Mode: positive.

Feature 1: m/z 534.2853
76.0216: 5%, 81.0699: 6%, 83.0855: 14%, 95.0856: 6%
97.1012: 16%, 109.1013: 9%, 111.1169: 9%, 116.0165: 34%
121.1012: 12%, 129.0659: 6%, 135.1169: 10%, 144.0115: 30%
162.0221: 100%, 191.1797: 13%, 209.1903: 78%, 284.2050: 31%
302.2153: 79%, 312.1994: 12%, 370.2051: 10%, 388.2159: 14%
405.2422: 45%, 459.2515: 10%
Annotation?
Ion C24H44N3O8S+, likely [M+H]+ of C24H43N3O8S; structure open. (p = 0.98). Eluted at 8.7 min.
Ranked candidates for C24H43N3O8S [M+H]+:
- 13% CCCCCCCCCCCC(CC(=O)O)SCC(NC(=O)CCC(N)C(=O)O)C(=O)NCC(=O)O (in silico)
- 6% CCCCCCCCCCC(O)C(CC=O)SCC(NC(=O)CCC(N)C(=O)O)C(=O)NCC(=O)O
- 81% none of these

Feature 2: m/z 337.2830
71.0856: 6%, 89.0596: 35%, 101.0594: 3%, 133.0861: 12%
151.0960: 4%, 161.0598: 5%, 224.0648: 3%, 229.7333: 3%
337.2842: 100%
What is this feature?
Composition C18H38N2NaO2+; not identified further. Another ion of the same compound would help confirm this. (p = 0.95). Eluted at 8.7 min.

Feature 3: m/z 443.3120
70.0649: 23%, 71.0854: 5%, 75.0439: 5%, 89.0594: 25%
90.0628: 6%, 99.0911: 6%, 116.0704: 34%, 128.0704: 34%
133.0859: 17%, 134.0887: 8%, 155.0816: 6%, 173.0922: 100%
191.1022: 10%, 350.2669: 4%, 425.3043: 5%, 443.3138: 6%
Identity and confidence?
Ion C23H43N2O6+, likely [M+H]+ of C23H42N2O6; structure open. Class: Carboxylic acids and derivatives. (p = 0.96). Eluted at 8.8 min.

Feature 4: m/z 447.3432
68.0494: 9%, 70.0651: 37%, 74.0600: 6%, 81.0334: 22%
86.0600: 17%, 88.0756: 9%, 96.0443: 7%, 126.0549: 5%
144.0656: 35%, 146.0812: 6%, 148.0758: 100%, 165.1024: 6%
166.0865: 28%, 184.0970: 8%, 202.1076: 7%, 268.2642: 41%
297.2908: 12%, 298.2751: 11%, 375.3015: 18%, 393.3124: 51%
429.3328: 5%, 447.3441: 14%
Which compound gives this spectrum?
Ion C23H47N2O6+, likely [M+H]+ of C23H46N2O6; structure open. (p = 0.96). Eluted at 8.8 min.

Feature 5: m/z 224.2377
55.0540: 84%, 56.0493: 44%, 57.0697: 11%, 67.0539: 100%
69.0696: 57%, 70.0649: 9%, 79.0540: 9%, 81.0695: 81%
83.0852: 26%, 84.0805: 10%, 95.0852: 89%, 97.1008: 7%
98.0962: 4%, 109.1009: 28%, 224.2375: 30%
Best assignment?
Composition C15H30N+; not identified further. (p = 1.00). Eluted at 8.8 min.

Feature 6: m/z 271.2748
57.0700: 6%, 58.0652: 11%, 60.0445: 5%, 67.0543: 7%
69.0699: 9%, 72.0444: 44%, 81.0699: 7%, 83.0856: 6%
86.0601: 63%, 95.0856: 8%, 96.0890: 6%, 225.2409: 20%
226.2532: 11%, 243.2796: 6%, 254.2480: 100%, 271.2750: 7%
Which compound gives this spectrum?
Composition C16H35N2O+; not identified further. (p = 0.97). Eluted at 8.8 min.

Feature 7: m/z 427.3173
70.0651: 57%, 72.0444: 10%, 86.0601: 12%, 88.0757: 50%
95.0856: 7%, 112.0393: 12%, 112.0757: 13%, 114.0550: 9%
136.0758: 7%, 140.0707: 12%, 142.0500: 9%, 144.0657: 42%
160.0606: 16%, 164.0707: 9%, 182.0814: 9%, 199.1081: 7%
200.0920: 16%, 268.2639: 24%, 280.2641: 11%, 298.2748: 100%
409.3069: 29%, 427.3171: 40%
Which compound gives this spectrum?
Best ion formula, uncertain: C23H43N2O5+. (p = 0.86). Eluted at 8.8 min.

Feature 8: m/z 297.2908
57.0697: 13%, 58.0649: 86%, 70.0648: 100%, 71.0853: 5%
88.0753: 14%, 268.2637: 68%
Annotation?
Composition C18H37N2O+; not identified further. (p = 1.00). Eluted at 8.8 min.

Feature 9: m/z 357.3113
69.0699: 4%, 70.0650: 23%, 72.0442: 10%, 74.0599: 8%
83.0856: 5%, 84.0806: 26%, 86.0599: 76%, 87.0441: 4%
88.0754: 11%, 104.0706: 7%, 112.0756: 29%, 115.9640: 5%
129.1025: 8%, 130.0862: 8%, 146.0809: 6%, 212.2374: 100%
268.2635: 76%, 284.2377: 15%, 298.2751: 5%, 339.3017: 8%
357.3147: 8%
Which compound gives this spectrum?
Ion C20H41N2O3+, likely [M+H]+ of C20H40N2O3; structure open. Class: Carboxylic acids and derivatives. (p = 0.75). Eluted at 8.8 min.

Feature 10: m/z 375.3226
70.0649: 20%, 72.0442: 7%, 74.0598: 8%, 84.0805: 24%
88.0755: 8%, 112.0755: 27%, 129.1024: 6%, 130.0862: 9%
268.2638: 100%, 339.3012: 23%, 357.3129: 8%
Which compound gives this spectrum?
Best ion formula, uncertain: C20H43N2O4+. (p = 0.82). Eluted at 8.8 min.

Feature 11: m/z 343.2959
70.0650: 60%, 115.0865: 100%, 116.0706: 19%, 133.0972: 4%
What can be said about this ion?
Formula C19H38N2O3, ion [M+H]+. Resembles Ornithine-C14:0 (CCCCCCCCCCCCCC(=O)NC(CCCN)C(=O)O) but not peak for peak; possibly an isomer. Chain isomers are possible. Eluted at 8.8 min.

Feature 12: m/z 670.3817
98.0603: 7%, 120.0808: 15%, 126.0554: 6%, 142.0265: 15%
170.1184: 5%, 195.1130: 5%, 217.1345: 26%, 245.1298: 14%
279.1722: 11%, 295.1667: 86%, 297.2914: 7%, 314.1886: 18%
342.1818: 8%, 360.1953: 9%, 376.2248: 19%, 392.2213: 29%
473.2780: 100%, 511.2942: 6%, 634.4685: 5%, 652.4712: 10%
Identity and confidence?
Ion C35H52N5O8+, likely [M+H]+ of C35H51N5O8; structure open. Class: Polypeptides. (p = 0.93). Eluted at 8.8 min.

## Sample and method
Organism: Burkholderia
Instrument: Orbitrap ID-X
Method: Orbitrap ID-X LC-MS/MS
Medium: M20
Extract: butanol
Study: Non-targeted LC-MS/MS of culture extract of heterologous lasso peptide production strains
